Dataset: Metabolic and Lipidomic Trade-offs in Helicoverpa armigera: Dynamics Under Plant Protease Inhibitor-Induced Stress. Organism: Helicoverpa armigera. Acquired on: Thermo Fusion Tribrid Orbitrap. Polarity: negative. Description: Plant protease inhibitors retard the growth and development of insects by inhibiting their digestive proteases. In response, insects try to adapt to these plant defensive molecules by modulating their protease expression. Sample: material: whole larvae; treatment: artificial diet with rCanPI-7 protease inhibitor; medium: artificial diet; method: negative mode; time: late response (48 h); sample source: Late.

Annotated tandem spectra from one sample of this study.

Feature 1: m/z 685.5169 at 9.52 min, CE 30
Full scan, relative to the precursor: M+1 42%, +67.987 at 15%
127.0513 / 442 C5H7N2O2-,
128.0351 / 72 C5H6NO3-,
145.0617 / 349 C5H9N2O3-,
225.1859 / 46 C14H25O2-,
227.2014 / 176 C14H27O2-,
228.2049 / 67,
238.9631 / 49,
277.2173 / 298 C18H29O2-,
278.2209 / 244,
279.2333 / 744 C18H31O2-,
281.1765 / 46 C16H25O4-,
281.2491 / 83 C18H33O2-,
311.2225 / 54 C18H31O4-,
335.2256 / 39,
353.1692 / 41,
361.2875 / 96 C22H37N2O2-,
379.2961 / 59 C22H39N2O3-,
387.2642 / 49 C23H35N2O3-,
403.2611 / 89 C23H35N2O4-,
405.2758 / 439 C23H37N2O4-,
406.3244 / 60,
436.8177 / 46,
575.5654 / 41,
603.6534 / 47,
617.4664 / 45,
685.5164 / 1000 C41H69N2O6- precursor
Interpretation: Composition C41H69N2O6-; not identified further. Likely class: Carboxylic acids and derivatives. Estimated probability 0.94.

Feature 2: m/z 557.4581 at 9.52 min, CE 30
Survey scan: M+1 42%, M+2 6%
109.9462 / 11,
148.1287 / 12,
278.2251 / 85 C18H30O2-•,
279.2327 / 15 C18H31O2-,
359.0667 / 14,
495.4570 / 60 C35H59O- (loss of CH2O3),
539.4476 / 108 C36H59O3- (loss of H2O),
557.4578 / 1000 C36H61O4- precursor
Interpretation: Composition C36H61O4-; not identified further. Likely class: Fatty Acyls. Estimated probability 1.00.

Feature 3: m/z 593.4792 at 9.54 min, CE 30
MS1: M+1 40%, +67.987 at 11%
171.1027 / 178 C9H15O3-,
211.1338 / 44 C12H19O3-,
275.2016 / 43 C18H27O2-,
281.2488 / 610 C18H33O2-,
293.2125 / 89 C18H29O3-,
311.2230 / 1000 C18H31O4-,
329.2339 / 84 C18H33O5-,
431.3541 / 59 C28H47O3-,
593.4759 / 50 C36H65O6- precursor
Interpretation: Composition C36H65O6-; not identified further. Likely class: Fatty Acyls. Estimated probability 1.00.

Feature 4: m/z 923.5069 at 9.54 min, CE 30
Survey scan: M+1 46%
78.9588 / 53 O3P-,
152.9958 / 1000 C3H6O5P-,
171.0064 / 60 C3H8O6P-,
279.2333 / 150 C18H31O2-,
433.2360 / 197
Interpretation: C45H82O15P2, [M-H]-: *OCC(O)COP(=O)(O)OCC(O)COP(=O)(O)OCC(O)CO* with * = 2 chains, 36:4 in total or an isomer (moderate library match).

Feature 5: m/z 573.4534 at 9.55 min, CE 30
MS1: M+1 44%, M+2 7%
171.1028 / 108 C9H15O3-,
195.1388 / 91 C12H19O2-,
230.8754 / 60,
263.2009 / 62 C17H27O2-,
275.2028 / 85 C18H27O2-,
277.2176 / 342 C18H29O2-,
279.2331 / 1000 C18H31O2-,
281.2490 / 161 C18H33O2-,
293.2129 / 544 C18H29O3-,
295.2281 / 551 C18H31O3-,
311.2231 / 150 C18H31O4-,
512.9563 / 71
Interpretation: Composition C36H61O5-; not identified further. Likely class: Fatty Acyls. Estimated probability 1.00.

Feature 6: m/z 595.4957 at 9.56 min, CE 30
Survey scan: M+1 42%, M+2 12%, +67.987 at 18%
171.1025 / 83 C9H15O3-,
253.2184 / 40 C16H29O2-,
281.2489 / 196 C18H33O2-,
282.2526 / 49,
283.2649 / 692 C18H35O2-,
293.2129 / 273 C18H29O3-,
295.2272 / 52 C18H31O3-,
311.2230 / 1000 C18H31O4-,
312.2263 / 100,
313.2395 / 412 C18H33O4-,
329.2339 / 99 C18H33O5-,
558.6643 / 45,
595.4914 / 57 C36H67O6- precursor
Interpretation: Composition C36H67O6-; not identified further. Likely class: Fatty Acyls. Estimated probability 0.99.

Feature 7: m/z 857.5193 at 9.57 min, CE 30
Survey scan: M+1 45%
117.9639 / 71,
152.9959 / 97 C3H6O5P-,
209.1965 / 74,
211.8121 / 66,
223.0010 / 173 C6H8O7P-,
241.0117 / 506 C6H10O8P-,
277.2172 / 242 C18H29O2-,
279.2331 / 1000 C18H31O2-,
281.2489 / 274 C18H33O2-,
297.0375 / 114 C9H14O9P-,
309.2466 / 73,
321.9158 / 74,
415.2262 / 170,
577.2800 / 208 C27H46O11P-,
579.2975 / 87 C27H48O11P-,
595.3428 / 71,
857.5200 / 879 C45H78O13P- precursor
Interpretation: phosphatidylinositol; PI 18:2_18:2; C45H79O13P; [M-H]-. Double-bond positions are not determined.

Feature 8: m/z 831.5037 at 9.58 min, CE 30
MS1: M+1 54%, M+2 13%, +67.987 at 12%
110.9230 / 117,
152.9959 / 188 C3H6O5P-,
167.1068 / 99 C10H15O2-,
208.0335 / 114,
223.0012 / 179 C6H8O7P-,
241.0125 / 515 C6H10O8P-,
241.9867 / 105,
255.2332 / 956 C16H31O2-,
277.2173 / 781 C18H29O2-,
297.0420 / 127 C16H9O6-,
310.9472 / 116,
335.4065 / 102,
391.2271 / 439,
409.0399 / 123,
409.0729 / 161,
416.4465 / 109,
553.2795 / 231 C25H46O11P-,
571.2870 / 149 C25H48O12P-,
647.8550 / 137,
653.1990 / 114,
800.3668 / 125,
831.5049 / 1000 C43H76O13P- precursor
Interpretation: Fragments are those of a phosphatidylinositol. Mass fits PI 16:0_18:3, C43H77O13P, as [M-H]-. Double-bond positions are not determined.

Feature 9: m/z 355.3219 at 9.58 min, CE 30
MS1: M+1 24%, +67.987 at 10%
309.3163 / 628 C21H41O- (loss of CH2O2),
355.3218 / 1000 C22H43O3- precursor
Interpretation: Composition C22H43O3-; not identified further. Likely class: Fatty Acyls. Estimated probability 0.98.

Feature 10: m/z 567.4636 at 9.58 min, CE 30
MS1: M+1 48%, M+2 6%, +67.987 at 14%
108.0861 / 51,
124.9480 / 54,
171.1023 / 206 C9H15O3-,
201.1130 / 60 C10H17O4-,
211.7742 / 58,
219.7732 / 53,
224.7428 / 54,
224.9780 / 53,
227.2020 / 93 C14H27O2-,
255.2334 / 566 C16H31O2-,
293.2122 / 83 C18H29O3-,
311.2231 / 1000 C18H31O4-,
329.2335 / 137 C18H33O5-,
353.9462 / 59,
405.8686 / 55,
406.1523 / 73,
567.4642 / 88 C34H63O6- precursor
Interpretation: Composition C34H63O6-; not identified further. Likely class: Fatty Acyls. Estimated probability 0.99.

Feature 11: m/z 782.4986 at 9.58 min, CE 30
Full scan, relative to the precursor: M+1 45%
78.9588 / 59 O3P-,
152.9959 / 297 C3H6O5P-,
277.2178 / 78 C18H29O2-,
279.2331 / 1000 C18H31O2-,
281.2487 / 121 C18H33O2-,
415.2256 / 312,
433.2363 / 147 C21H38O7P-,
679.8803 / 42,
695.4687 / 75
Interpretation: Lipid: PS 18:2_18:2 (C42H74NO10P, [M-H]-).

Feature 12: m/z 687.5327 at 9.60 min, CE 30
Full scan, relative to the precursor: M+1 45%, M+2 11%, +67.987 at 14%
109.0404 / 22 C5H5N2O-,
127.0513 / 392 C5H7N2O2-,
128.0349 / 36 C5H6NO3-,
145.0618 / 314 C5H9N2O3-,
148.1908 / 20,
271.9427 / 22,
279.2333 / 306 C18H31O2-,
281.2491 / 35 C18H33O2-,
349.9660 / 21,
359.2083 / 21,
363.3025 / 151 C22H39N2O2-,
381.3123 / 86 C22H41N2O3-,
395.2036 / 22,
396.7288 / 22,
407.2917 / 105 C23H39N2O4-,
555.2565 / 22,
669.5242 / 73 C41H69N2O5- (loss of H2O),
687.5323 / 1000 C41H71N2O6- precursor
Interpretation: Composition C41H71N2O6-; not identified further. Likely class: Carboxylic acids and derivatives. Estimated probability 0.96.

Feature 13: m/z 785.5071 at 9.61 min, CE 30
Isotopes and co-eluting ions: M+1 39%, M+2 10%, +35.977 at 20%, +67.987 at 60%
83.1101 / 65,
112.9855 / 1000 C2H2NaO4-,
158.8106 / 78,
244.2035 / 74 C15H27NNa-,
246.7714 / 85,
406.7525 / 77,
577.5004 / 73,
657.4968 / 167,
680.8618 / 75
Interpretation: Composition C39H75N2NaO10P-; not identified further. This ion alone may not settle the call. Estimated probability 0.94.

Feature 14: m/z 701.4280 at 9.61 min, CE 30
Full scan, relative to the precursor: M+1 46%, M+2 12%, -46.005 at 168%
89.1238 / 66,
151.0399 / 395 C8H7O3-,
205.1596 / 82 C14H21O-,
255.2329 / 191 C16H31O2-,
277.1808 / 309 C17H25O3-,
280.2636 / 58,
306.2910 / 59,
320.9974 / 60,
347.2230 / 214 C21H31O4-,
370.0623 / 69,
395.2472 / 82,
406.8090 / 85,
437.2559 / 469 C24H37O7-,
655.4235 / 1000 C39H59O8- (loss of CH2O2)
Interpretation: Composition C40H61O10-; not identified further. Estimated probability 0.98.

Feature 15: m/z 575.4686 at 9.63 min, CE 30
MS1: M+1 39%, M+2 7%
171.1027 / 89 C9H15O3-,
277.2176 / 172 C18H29O2-,
279.2331 / 1000 C18H31O2-,
281.2488 / 70 C18H33O2-,
295.2280 / 678 C18H31O3-,
313.2386 / 141 C18H33O4-
Interpretation: Composition C36H63O5-; not identified further. Likely class: Fatty Acyls. Estimated probability 1.00.

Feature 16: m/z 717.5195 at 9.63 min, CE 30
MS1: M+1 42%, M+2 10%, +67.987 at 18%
78.9590 / 60 O3P-,
168.0431 / 250 C4H11NO4P-,
657.4984 / 1000 C36H70N2O6P- (loss of C2H4O2)
Interpretation: [M+HCOO]- of SM 32:2;O2, C37H73N2O6P. Estimated probability 0.94.

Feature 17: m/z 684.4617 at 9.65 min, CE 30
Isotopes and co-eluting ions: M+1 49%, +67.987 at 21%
112.0860 / 48,
225.1859 / 95 C14H25O2-,
227.2022 / 283 C14H27O2-,
277.2174 / 1000 C18H29O2-,
279.2332 / 55 C18H31O2-,
572.8124 / 63,
582.1221 / 51,
653.6575 / 56
Interpretation: Ion C37H67NO8P-, likely [M-H]- of C37H68NO8P; structure open. Likely class: Glycerophospholipids. Estimated probability 0.99.

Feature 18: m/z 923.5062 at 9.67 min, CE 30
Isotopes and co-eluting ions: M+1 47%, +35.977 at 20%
152.9958 / 1000 C3H6O5P-,
171.0067 / 58 C3H8O6P-,
279.2328 / 90 C18H31O2-,
433.2362 / 213
Interpretation: [M-H]- of C45H82O15P2. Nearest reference: *OCC(O)COP(=O)(O)OCC(O)COP(=O)(O)OCC(O)CO* with * = 2 chains, 36:4 in total; the fit is partial. Sum composition; the individual chains are not resolved.
